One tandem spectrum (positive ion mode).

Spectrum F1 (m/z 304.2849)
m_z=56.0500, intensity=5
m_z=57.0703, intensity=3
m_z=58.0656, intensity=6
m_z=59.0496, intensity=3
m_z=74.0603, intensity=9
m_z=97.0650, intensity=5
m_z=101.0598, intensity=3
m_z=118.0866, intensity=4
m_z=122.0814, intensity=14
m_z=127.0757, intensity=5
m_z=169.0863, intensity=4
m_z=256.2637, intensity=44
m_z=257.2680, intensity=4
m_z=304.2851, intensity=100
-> Composition C17H38NO3+; not identified further. Elutes at 4.8 min.
Annotated peaks: m/z 56.0500 C3H6N+; m/z 57.0703 C4H9+; m/z 58.0656 C3H8N+; m/z 59.0496 C3H7O+; m/z 74.0603 C3H8NO+; m/z 97.0650 C6H9O+; m/z 101.0598 C5H9O2+; m/z 118.0866 C5H12NO2+; m/z 122.0814 C4H12NO3+; m/z 127.0757 C7H11O2+; m/z 256.2637 C16H34NO+ (loss of CH4O2); m/z 304.2851 C17H38NO3+ precursor

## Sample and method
Species: Homo sapiens
Acquired on: Q Exactive
Preparation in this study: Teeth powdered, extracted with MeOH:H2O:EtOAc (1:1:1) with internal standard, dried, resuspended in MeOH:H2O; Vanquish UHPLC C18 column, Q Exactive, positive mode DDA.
Sample metadata: method: C18 LC-MS/MS positive mode DDA, Q Exactive; material: tooth crown (enamel and dentin); treatment: hydrogen peroxide bleaching
Study: phase 3 300 human teeth samples
